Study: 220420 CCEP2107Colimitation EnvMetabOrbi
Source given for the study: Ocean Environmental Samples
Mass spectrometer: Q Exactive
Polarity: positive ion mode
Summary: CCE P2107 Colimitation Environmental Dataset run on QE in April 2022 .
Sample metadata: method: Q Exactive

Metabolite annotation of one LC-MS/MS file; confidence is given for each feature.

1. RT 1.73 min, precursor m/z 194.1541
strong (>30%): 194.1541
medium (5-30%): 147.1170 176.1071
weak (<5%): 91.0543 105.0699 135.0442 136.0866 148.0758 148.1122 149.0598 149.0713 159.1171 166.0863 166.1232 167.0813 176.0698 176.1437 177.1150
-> Fragment formulas: 159.1171 C12H15+, 148.1122 C10H14N+, 147.1170 C11H15+. Composition C12H20NO+; not identified further. Estimated probability 0.98.

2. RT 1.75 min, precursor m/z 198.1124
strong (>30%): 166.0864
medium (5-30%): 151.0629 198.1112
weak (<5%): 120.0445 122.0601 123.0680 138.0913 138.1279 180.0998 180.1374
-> Likely formula C10H15NO3 ([M+H]+, ion C10H16NO3+). Estimated probability 0.98.

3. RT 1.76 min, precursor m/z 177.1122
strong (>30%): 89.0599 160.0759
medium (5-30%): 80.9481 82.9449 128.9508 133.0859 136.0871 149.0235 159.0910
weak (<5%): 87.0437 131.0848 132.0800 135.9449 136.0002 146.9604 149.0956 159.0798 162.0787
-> Peaks explained: 133.0859 C6H13O3+, 89.0599 C4H9O2+. Composition C8H17O4+; not identified further. Estimated probability 0.91.

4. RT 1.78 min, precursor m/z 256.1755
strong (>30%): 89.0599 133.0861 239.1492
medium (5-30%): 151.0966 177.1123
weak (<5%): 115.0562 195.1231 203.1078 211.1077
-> Fragments: 239.1492 C10H23O6+, 133.0861 C6H13O3+, 89.0599 C4H9O2+. [M+NH4]+ of C10H22O6: pentaethylene glycol, OCCOCCOCCOCCOCCO. Likely class: Organooxygen compounds. Estimated probability 0.91.
Chance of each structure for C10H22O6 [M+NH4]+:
- pentaethylene glycol, OCCOCCOCCOCCOCCO (0.91)
- none of these (0.09)

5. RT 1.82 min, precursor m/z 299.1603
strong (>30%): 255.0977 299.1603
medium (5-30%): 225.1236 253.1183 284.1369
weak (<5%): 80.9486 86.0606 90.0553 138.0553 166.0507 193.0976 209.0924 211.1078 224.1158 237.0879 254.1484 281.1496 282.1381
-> Likely formula C14H22N2O5 ([M+H]+, ion C14H23N2O5+). Likely class: Carboxylic acids and derivatives. Estimated probability 0.96.

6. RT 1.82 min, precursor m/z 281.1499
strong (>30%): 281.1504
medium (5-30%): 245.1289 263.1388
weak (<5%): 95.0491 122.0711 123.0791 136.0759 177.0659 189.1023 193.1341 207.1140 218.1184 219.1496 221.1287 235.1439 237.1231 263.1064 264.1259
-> Composition C14H21N2O4+; not identified further. Estimated probability 0.99.
Chance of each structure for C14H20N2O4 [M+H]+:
- NCCCC(NC(Cc1ccccc1)C(=O)O)C(=O)O (0.16)
- 2,5-bis(propylamino)terephthalic acid, CCCNc1cc(C(=O)O)c(NCCC)cc1C(=O)O (0.09)
- none of these (0.75)

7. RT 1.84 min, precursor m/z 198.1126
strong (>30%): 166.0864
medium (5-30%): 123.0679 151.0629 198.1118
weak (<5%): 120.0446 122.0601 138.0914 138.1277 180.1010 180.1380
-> Fragments: 166.0864 C9H12NO2+, 120.0446 C7H6NO+. Composition C10H16NO3+; not identified further. Estimated probability 1.00.

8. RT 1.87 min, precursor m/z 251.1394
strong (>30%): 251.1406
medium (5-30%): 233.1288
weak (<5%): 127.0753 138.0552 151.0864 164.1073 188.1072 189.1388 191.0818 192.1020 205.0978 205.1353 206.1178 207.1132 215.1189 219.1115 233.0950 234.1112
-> Assigned ions: 233.1288 C13H17N2O2+, 206.1178 C12H16NO2+, 191.0818 C10H11N2O2+, 189.1388 C12H17N2+. Composition C13H19N2O3+; not identified further. Estimated probability 0.99.

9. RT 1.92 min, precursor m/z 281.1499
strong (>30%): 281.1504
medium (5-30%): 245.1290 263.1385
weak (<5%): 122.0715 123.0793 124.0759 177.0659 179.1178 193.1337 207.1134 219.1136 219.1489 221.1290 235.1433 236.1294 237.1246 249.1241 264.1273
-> Fragments: 263.1385 C14H19N2O3+, 245.1290 C14H17N2O2+. Composition C14H21N2O4+; not identified further. Estimated probability 0.99.
Chance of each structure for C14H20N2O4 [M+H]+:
- NCCCC(NC(Cc1ccccc1)C(=O)O)C(=O)O (0.16)
- 2,5-bis(propylamino)terephthalic acid, CCCNc1cc(C(=O)O)c(NCCC)cc1C(=O)O (0.09)
- none of these (0.75)

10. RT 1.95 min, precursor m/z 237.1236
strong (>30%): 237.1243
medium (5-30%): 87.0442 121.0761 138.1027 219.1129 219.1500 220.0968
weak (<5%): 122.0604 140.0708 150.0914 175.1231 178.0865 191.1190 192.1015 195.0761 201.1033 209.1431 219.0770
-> Composition C12H17N2O3+; not identified further. Estimated probability 0.99.

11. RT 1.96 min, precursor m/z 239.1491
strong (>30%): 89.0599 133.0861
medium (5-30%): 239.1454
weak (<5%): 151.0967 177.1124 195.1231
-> Fragments: 133.0861 C6H13O3+, 89.0599 C4H9O2+. Composition C10H23O6+; not identified further. Likely class: Organooxygen compounds. Possibly formed in the source. Estimated probability 1.00.

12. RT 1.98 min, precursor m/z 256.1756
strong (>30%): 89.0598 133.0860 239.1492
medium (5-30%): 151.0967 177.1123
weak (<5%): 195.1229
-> [M+NH4]+ of C10H22O6: pentaethylene glycol, OCCOCCOCCOCCOCCO. Likely class: Organooxygen compounds. Estimated probability 0.91.
Chance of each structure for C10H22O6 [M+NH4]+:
- pentaethylene glycol, OCCOCCOCCOCCOCCO (0.91)
- none of these (0.09)

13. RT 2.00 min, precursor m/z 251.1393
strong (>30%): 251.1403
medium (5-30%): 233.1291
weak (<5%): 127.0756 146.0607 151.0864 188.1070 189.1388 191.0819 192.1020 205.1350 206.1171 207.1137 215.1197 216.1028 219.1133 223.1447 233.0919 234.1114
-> Composition C13H19N2O3+; not identified further. Estimated probability 0.99.

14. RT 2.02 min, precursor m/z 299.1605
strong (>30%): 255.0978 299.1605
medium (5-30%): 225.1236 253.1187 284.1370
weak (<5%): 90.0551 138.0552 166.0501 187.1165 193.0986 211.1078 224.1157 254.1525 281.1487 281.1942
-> Likely formula C14H22N2O5 ([M+H]+, ion C14H23N2O5+). Likely class: Carboxylic acids and derivatives. Estimated probability 0.96.

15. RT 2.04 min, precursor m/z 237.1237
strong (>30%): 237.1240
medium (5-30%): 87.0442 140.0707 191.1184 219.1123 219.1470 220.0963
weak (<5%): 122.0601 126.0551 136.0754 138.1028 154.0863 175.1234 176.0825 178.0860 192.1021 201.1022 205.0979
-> Composition C12H17N2O3+; not identified further. Estimated probability 0.99.

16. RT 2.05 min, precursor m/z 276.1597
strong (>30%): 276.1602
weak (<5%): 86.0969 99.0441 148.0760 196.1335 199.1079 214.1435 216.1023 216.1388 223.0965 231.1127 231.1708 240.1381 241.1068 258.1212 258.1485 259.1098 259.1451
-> Main product ions: 258.1485 C16H20NO2+, 86.0969 C5H12N+. Composition C16H22NO3+; not identified further. Estimated probability 1.00.

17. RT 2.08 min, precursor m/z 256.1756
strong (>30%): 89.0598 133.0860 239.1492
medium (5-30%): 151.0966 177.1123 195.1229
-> [M+NH4]+ of C10H22O6: pentaethylene glycol, OCCOCCOCCOCCOCCO. Likely class: Organooxygen compounds. Estimated probability 0.91.
Chance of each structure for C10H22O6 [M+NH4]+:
- pentaethylene glycol, OCCOCCOCCOCCOCCO (0.91)
- none of these (0.09)

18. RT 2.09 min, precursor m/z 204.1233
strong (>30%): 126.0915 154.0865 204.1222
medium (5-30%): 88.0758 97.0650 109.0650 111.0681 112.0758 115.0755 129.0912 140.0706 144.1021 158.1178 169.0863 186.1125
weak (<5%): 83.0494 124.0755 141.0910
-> Main product ions: 154.0865 C8H12NO2+, 129.0912 C7H13O2+, 97.0650 C6H9O+. Composition C9H18NO4+; not identified further. Estimated probability 1.00.

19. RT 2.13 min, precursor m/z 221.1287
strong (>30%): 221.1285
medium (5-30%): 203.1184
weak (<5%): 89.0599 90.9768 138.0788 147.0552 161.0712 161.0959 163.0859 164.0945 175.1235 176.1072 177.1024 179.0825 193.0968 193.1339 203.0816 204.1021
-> Peaks explained: 204.1021 C12H14NO2+, 203.1184 C12H15N2O+, 193.0968 C10H13N2O2+. Composition C12H17N2O2+; not identified further. Estimated probability 0.99.

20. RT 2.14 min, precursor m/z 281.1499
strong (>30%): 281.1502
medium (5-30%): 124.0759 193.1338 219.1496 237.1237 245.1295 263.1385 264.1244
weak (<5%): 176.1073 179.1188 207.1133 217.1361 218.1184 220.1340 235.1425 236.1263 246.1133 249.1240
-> Composition C14H21N2O4+; not identified further. Estimated probability 0.91.

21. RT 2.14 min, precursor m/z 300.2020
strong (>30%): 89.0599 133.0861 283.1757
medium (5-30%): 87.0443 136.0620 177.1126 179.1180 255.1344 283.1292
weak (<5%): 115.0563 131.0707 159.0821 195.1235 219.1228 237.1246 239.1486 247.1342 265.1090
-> Main product ions: 283.1757 C12H27O7+, 133.0861 C6H13O3+, 89.0599 C4H9O2+. [M+NH4]+ of C12H26O7: Hexaethylene glycol, OCCOCCOCCOCCOCCOCCO. Likely class: Organooxygen compounds. Estimated probability 0.92.
Chance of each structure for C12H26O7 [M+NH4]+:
- Hexaethylene glycol, OCCOCCOCCOCCOCCOCCO (0.92)
- none of these (0.08)

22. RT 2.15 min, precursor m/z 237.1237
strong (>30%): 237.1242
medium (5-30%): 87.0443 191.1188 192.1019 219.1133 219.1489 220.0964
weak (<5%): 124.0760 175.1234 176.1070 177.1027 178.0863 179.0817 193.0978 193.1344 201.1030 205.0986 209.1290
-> Composition C12H17N2O3+; not identified further. Estimated probability 0.99.

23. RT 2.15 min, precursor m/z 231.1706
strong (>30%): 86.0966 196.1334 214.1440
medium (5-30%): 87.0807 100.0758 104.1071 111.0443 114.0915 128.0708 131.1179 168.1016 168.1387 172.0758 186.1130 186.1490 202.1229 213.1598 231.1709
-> Main product ions: 214.1440 C11H20NO3+, 196.1334 C11H18NO2+, 168.1387 C10H18NO+, 86.0966 C5H12N+. Composition C11H23N2O3+; not identified further. Likely class: Fatty Acyls. Estimated probability 1.00.

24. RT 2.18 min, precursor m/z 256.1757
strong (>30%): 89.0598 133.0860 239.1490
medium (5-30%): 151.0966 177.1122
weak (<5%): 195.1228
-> [M+NH4]+ of C10H22O6: pentaethylene glycol, OCCOCCOCCOCCOCCO. Likely class: Organooxygen compounds. Estimated probability 0.91.
Chance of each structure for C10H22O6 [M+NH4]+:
- pentaethylene glycol, OCCOCCOCCOCCOCCO (0.91)
- none of these (0.09)

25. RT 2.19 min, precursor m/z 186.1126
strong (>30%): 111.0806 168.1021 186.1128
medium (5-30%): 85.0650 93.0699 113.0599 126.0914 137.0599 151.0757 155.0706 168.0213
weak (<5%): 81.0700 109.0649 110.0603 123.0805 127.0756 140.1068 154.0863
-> Peaks explained: 168.1021 C9H14NO2+, 137.0599 C8H9O2+, 111.0806 C7H11O+. Composition C9H16NO3+; not identified further. Estimated probability 1.00.

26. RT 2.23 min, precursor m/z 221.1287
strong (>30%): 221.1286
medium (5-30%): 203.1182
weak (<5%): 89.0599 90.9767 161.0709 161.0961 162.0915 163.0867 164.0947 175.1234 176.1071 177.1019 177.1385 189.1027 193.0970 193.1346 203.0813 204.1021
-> Main product ions: 203.1182 C12H15N2O+, 176.1071 C11H14NO+, 175.1234 C11H15N2+, 163.0867 C9H11N2O+. Composition C12H17N2O2+; not identified further. Estimated probability 0.99.

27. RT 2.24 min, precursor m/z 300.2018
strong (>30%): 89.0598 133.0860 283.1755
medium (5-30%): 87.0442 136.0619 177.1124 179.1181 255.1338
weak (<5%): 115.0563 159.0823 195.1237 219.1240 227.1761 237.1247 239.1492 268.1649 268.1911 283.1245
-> Peaks explained: 133.0860 C6H13O3+, 89.0598 C4H9O2+. [M+NH4]+ of C12H26O7: Hexaethylene glycol, OCCOCCOCCOCCOCCOCCO. Likely class: Organooxygen compounds. Estimated probability 0.92.
Chance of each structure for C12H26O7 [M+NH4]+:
- Hexaethylene glycol, OCCOCCOCCOCCOCCOCCO (0.92)
- none of these (0.08)

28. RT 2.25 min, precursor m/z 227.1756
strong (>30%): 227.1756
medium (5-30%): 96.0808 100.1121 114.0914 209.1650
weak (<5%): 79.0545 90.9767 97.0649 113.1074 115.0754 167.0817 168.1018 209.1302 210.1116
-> Fragment formulas: 209.1650 C12H21N2O+, 114.0914 C6H12NO+, 96.0808 C6H10N+. Composition C12H23N2O2+; not identified further. Estimated probability 0.99.

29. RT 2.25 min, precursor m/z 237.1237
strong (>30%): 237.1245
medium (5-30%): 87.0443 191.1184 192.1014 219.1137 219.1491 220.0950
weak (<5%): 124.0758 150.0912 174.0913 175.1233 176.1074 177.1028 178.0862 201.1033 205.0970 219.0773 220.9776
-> Composition C12H17N2O3+; not identified further. Estimated probability 0.99.
